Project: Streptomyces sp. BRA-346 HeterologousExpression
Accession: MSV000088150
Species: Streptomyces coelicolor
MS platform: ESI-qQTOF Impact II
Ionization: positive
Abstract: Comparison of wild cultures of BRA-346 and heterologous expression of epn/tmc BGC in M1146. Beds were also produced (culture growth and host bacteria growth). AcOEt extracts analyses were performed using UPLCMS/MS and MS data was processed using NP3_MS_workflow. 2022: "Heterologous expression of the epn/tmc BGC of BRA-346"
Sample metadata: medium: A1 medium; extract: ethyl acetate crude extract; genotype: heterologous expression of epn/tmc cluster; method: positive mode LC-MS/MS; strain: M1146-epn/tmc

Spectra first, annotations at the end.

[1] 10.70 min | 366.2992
55.0547(63) / 74.0235(172) / 81.0702(100) [C6H9+] / 84.0806(338) [C5H10N+] / 95.0863(80) [C7H11+] / 97.1014(99) [C7H13+] / 113.0610(141) / 121.1019(69) [C9H13+] / 130.0864(999) [C6H12NO2+] / 131.0883(69) /
219.2085(53) [C16H27+] / 237.2215(118) [C16H29O+] / 254.2465(164) / 366.2996(390) [C22H40NO3+ precursor]
[2] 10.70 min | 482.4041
89.0593(239) / 133.0856(166) / 177.1114(98) / 283.1741(999) [C12H27O7+] / 284.1781(58)
[3] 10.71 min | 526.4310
45.0338(43) [C2H5O+] / 89.0592(366) / 133.0858(256) / 177.1112(101) / 327.1997(999) [C14H31O8+] / 328.2047(81) / 526.4329(52) [C27H60NO8+ precursor]
[4] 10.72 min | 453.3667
60.0443(62) [C2H6NO+] / 86.0597(999) [C4H8NO+] / 87.0553(41) [C3H7N2O+] / 97.0998(65) [C7H13+] / 100.0750(58) [C5H10NO+] / 125.0957(299) [C8H13O+] / 126.0974(35) / 142.1221(871) [C8H16NO+] / 143.1257(64) / 156.1376(42) [C9H18NO+] /
211.1433(111) [C11H19N2O2+] / 312.2532(51) [C18H34NO3+] / 435.3575(136) [C26H47N2O3+ (loss of H2O)]
[5] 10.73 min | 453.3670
60.0438(36) / 86.0598(865) [C4H8NO+] / 97.1008(64) [C7H13+] / 100.0746(45) [C5H10NO+] / 125.0956(260) [C8H13O+] / 142.1221(999) [C8H16NO+] / 143.1253(68) / 156.1368(33) / 211.1430(91) [C11H19N2O2+] / 229.1542(30) /
294.2419(46) [C18H32NO2+] / 312.2509(34) / 435.3562(117) [C26H47N2O3+ (loss of H2O)]
[6] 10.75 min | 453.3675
60.0438(95) [C2H6NO+] / 86.0600(979) [C4H8NO+] / 87.0611(69) / 95.0865(36) / 97.1018(69) [C7H13+] / 105.0682(35) / 107.0840(37) / 125.0952(290) [C8H13O+] / 142.1222(999) [C8H16NO+] / 143.1264(54) /
211.1437(112) [C11H19N2O2+] / 435.3575(48) [C26H47N2O3+ (loss of H2O)]
[7] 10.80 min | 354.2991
71.0856(43) [C5H11+] / 74.0231(148) [C2H4NO2+] / 81.0691(87) [C6H9+] / 84.0807(354) [C5H10N+] / 95.0476(36) / 95.0850(125) [C7H11+] / 97.1005(56) [C7H13+] / 109.1006(62) [C8H13+] / 111.1174(42) [C8H15+] / 113.0590(167) [C6H9O2+] /
130.0856(999) [C6H12NO2+] / 242.2471(682) [C15H32NO+] / 243.2510(53) / 354.2977(388) [C21H40NO3+ precursor]
[8] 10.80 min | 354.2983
57.0700(81) [C4H9+] / 74.0233(204) [C2H4NO2+] / 81.0697(48) [C6H9+] / 84.0809(450) [C5H10N+] / 85.1009(64) [C6H13+] / 95.0851(96) [C7H11+] / 109.1012(88) [C8H13+] / 113.0588(167) [C6H9O2+] / 123.1148(49) / 130.0859(999) [C6H12NO2+] /
242.2465(737) [C15H32NO+] / 243.2521(75) / 308.2959(48) [C20H38NO+ (loss of CH2O2)] / 354.2982(493) [C21H40NO3+ precursor]
[9] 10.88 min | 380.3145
55.0543(52) [C4H7+] / 69.0693(51) [C5H9+] / 74.0230(198) [C2H4NO2+] / 81.0694(52) [C6H9+] / 83.0842(81) [C6H11+] / 84.0799(245) [C5H10N+] / 95.0844(140) [C7H11+] / 107.0826(61) / 109.1002(51) [C8H13+] / 113.0580(123) [C6H9O2+] /
130.0854(999) [C6H12NO2+] / 251.2376(137) [C17H31O+] / 268.2611(83) [C17H34NO+] / 380.3159(300) [C23H42NO3+ precursor]
[10] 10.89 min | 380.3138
69.0691(44) / 74.0236(238) / 81.0705(94) [C6H9+] / 83.0850(63) [C6H11+] / 84.0800(272) [C5H10N+] / 95.0845(93) [C7H11+] / 97.0992(44) / 113.0591(196) / 130.0860(999) [C6H12NO2+] / 131.0895(44) /
233.2268(44) [C17H29+] / 251.2359(90) [C17H31O+] / 268.2644(124) / 380.3153(444) [C23H42NO3+ precursor]
[11] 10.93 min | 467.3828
60.0444(32) / 100.0750(999) [C5H10NO+] / 101.0781(48) / 111.1159(71) [C8H15+] / 139.1112(253) [C9H15O+] / 156.1376(899) [C9H18NO+] / 157.1405(78) / 225.1577(73) [C12H21N2O2+] / 294.2426(46) [C18H32NO2+] / 312.2530(36) /
449.3732(153) [C27H49N2O3+ (loss of H2O)] / 450.3756(35)
[12] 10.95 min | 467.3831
60.0449(45) [C2H6NO+] / 72.0808(42) [C4H10N+] / 100.0752(999) [C5H10NO+] / 111.1166(87) [C8H15+] / 139.1111(214) [C9H15O+] / 156.1378(744) [C9H18NO+] / 157.1397(53) / 165.0890(44) / 225.1592(69) [C12H21N2O2+] / 294.2426(45) [C18H32NO2+] /
449.3718(82) [C27H49N2O3+ (loss of H2O)]
[13] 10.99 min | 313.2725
57.0328(58) [C3H5O+] / 57.0692(105) [C4H9+] / 71.0852(89) [C5H11+] / 81.0698(95) [C6H9+] / 85.1005(95) [C6H13+] / 95.0851(213) [C7H11+] / 97.1011(78) [C7H13+] / 109.1015(92) [C8H13+] / 123.1153(67) [C9H15+] / 257.2486(39) [C16H33O2+ (loss of C3H4O)] /
258.2427(35) / 313.2726(999) [C19H37O3+ precursor]
[14] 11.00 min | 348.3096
57.0694(107) / 71.0847(107) [C5H11+] / 81.0697(174) [C6H9+] / 83.0854(201) [C6H11+] / 95.0847(369) [C7H11+] / 97.1003(174) [C7H13+] / 109.1011(281) [C8H13+] / 111.1158(95) / 123.1168(90) [C9H15+] / 137.1320(132) [C10H17+] /
221.2269(166) [C16H29+] / 239.2357(206) [C16H31O+] / 313.2718(999) [C19H37O3+ (loss of H2O + NH3)] / 314.2750(103)
[15] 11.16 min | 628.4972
71.0851(131) [C5H11+] / 85.1007(218) [C6H13+] / 89.0593(999) [C4H9O2+] / 90.0631(93) / 97.0280(133) [C5H5O2+] / 133.0860(478) [C6H13O3+] / 148.0593(69) / 168.1017(63) [C9H14NO2+] / 177.1120(179) [C8H17O4+] / 182.1146(84) /
415.2517(115) [C18H39O10+] / 428.3322(95) / 611.4700(197) [C32H67O10+ (loss of NH3)] / 628.4970(794) [C32H70NO10+ precursor]
[16] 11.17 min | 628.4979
57.0695(104) [C4H9+] / 71.0857(115) [C5H11+] / 85.1010(164) [C6H13+] / 89.0593(999) [C4H9O2+] / 97.0284(90) [C5H5O2+] / 133.0855(470) [C6H13O3+] / 148.0596(80) / 150.0906(154) [C9H12NO+] / 152.1064(77) [C9H14NO+] / 168.1003(129) [C9H14NO2+] /
177.1111(104) [C8H17O4+] / 428.3358(101) / 611.4674(195) [C32H67O10+ (loss of NH3)] / 628.4965(485) [C32H70NO10+ precursor]
[17] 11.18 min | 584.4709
45.0339(99) [C2H5O+] / 71.0845(100) [C5H11+] / 83.0856(75) [C6H11+] / 85.1004(188) [C6H13+] / 89.0593(990) [C4H9O2+] / 115.0857(293) / 116.0702(94) / 133.0853(448) [C6H13O3+] / 177.1112(184) [C8H17O4+] / 285.2785(78) [C18H37O2+] /
371.2246(203) [C16H35O9+] / 567.4438(543) [C30H63O9+ (loss of NH3)] / 568.4461(96) / 584.4701(999) [C30H66NO9+ precursor]
[18] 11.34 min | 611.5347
70.0647(55) [C4H8N+] / 115.0861(999) [C5H11N2O+] / 116.0700(242) [C5H10NO2+] / 133.0960(57) [C5H13N2O2+] / 351.2991(51) [C21H39N2O2+] / 352.2843(79) [C21H38NO3+] / 369.3091(41) [C21H41N2O3+] / 611.5334(982) [C36H71N2O5+ precursor]
[19] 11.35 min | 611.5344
70.0650(46) [C4H8N+] / 115.0862(945) [C5H11N2O+] / 116.0700(231) [C5H10NO2+] / 133.0971(54) [C5H13N2O2+] / 351.2995(51) [C21H39N2O2+] / 352.2841(103) [C21H38NO3+] / 369.3087(43) [C21H41N2O3+] / 611.5340(999) [C36H71N2O5+ precursor]
[20] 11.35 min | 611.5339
70.0650(52) [C4H8N+] / 115.0862(932) [C5H11N2O+] / 116.0701(244) [C5H10NO2+] / 133.0965(54) [C5H13N2O2+] / 351.2991(49) [C21H39N2O2+] / 352.2841(97) [C21H38NO3+] / 369.3107(43) [C21H41N2O3+] / 611.5336(999) [C36H71N2O5+ precursor]

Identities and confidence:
1 (366.2992): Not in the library, but it fragments like FA 16:1 amide of leucine offset by -2.0157 = -H2. 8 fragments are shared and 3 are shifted. Likely C22H39NO3, observed as [M+H]+. Treat the relationship as a lead only.
2 (482.4041): Ion C25H56NO7+, likely [M+NH4]+ of C25H52O7; structure open. Class: Organooxygen compounds. (p = 0.95).
Candidates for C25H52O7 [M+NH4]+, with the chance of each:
- CCCCCCCCCCCCCOCCOCCOCCOCCOCCOCCO, p=0.30
- CCCCCCCCCCCC(C)OCCOCCOCCOCCOCCOCCO (in silico), p=0.06
- CCCCCCC(CCCCC)COCCOCCOCCOCCOCCOCCO, p=0.03
- none of these, p=0.61
3 (526.4310): Ion C27H60NO8+, likely [M+NH4]+ of C27H56O8; structure open. Class: Organooxygen compounds. (p = 0.95).
Candidates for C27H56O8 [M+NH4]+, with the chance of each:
- CCCCCCCCCCCCCOCCOCCOCCOCCOCCOCCOCCO, p=0.19
- CCCCCCCCCCCC(C)OCCOCCOCCOCCOCCOCCOCCO (in silico), p=0.10
- none of these, p=0.71
4 (453.3667): Ion formula C26H49N2O4+; adduct and structure open. (p = 0.93)
5 (453.3670): Ion formula C26H49N2O4+; adduct and structure open.
6 (453.3675): Ion formula C26H49N2O4+; adduct and structure open.
7 (354.2991): Ion C21H40NO3+, likely [M+H]+ of C21H39NO3; structure open. Class: Carboxylic acids and derivatives.
8 (354.2983): Ion C21H40NO3+, likely [M+H]+ of C21H39NO3; structure open. Class: Carboxylic acids and derivatives. (p = 0.85)
9 (380.3145): Ion C23H42NO3+, likely [M+H]+ of C23H41NO3; structure open. Class: Carboxylic acids and derivatives. (p = 0.78)
10 (380.3138): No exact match. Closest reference: FA 17:1 amide of leucine ([M+H]+ 382.3316), shifted by -2.0157 (-H2). (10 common, 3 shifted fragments) Formula C23H41NO3, [M+H]+. The link is tentative.
11 (467.3828): Best ion formula, uncertain: C27H51N2O4+. Class: Carboxylic acids and derivatives.
12 (467.3831): Best ion formula, uncertain: C27H51N2O4+. Class: Carboxylic acids and derivatives.
13 (313.2725): Ion formula C19H37O3+; adduct and structure open. Class: Glycerolipids. Possibly an in-source product of 14.
14 (348.3096): C19H38O4, [M+NH4]+: MG 16:0 or an isomer (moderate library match). (monoacylglycerol)
15 (628.4972): Ion C32H70NO10+, likely [M+NH4]+ of C32H66O10; structure open. Class: Organooxygen compounds. (p = 0.92).
Candidates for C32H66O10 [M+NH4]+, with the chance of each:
- CCCCCCCCCCCCCCOCCOCCOCCOCCOCCOCCOCCOCCOCCO, p=0.50
- none of these, p=0.50
16 (628.4979): Ion formula C32H70NO10+; adduct and structure open. Class: Organooxygen compounds. (p = 0.99)
17 (584.4709): Ion formula C30H66NO9+; adduct and structure open. Class: Organooxygen compounds.
18 (611.5347): Ion C36H71N2O5+, likely [M+H]+ of C36H70N2O5; structure open. Class: Carboxylic acids and derivatives. (p = 0.97).
Candidates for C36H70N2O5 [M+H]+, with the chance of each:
- CCCCCCCCCCCCCCCC(=O)OC(CCCCCCC)CCCCCCC(=O)NC(CCCN)C(=O)O, p=0.09
- CCCCCCCCCCCCCCCC(=O)OC(CCCCCCCCCCCC)CC(=O)NC(CCCN)C(=O)O (in silico), p=0.06
- none of these, p=0.85
19 (611.5344): Ion C36H71N2O5+, likely [M+H]+ of C36H70N2O5; structure open. Class: Carboxylic acids and derivatives. (p = 0.97).
Candidates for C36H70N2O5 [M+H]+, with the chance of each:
- CCCCCCCCCCCCCCCC(=O)OC(CCCCCCC)CCCCCCC(=O)NC(CCCN)C(=O)O, p=0.09
- CCCCCCCCCCCCCCCC(=O)OC(CCCCCCCCCCCC)CC(=O)NC(CCCN)C(=O)O (in silico), p=0.06
- none of these, p=0.85
20 (611.5339): Ion C36H71N2O5+, likely [M+H]+ of C36H70N2O5; structure open. Class: Carboxylic acids and derivatives. (p = 0.97).
Candidates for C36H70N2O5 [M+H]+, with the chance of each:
- CCCCCCCCCCCCCCCC(=O)OC(CCCCCCC)CCCCCCC(=O)NC(CCCN)C(=O)O, p=0.09
- CCCCCCCCCCCCCCCC(=O)OC(CCCCCCCCCCCC)CC(=O)NC(CCCN)C(=O)O (in silico), p=0.06
- none of these, p=0.85
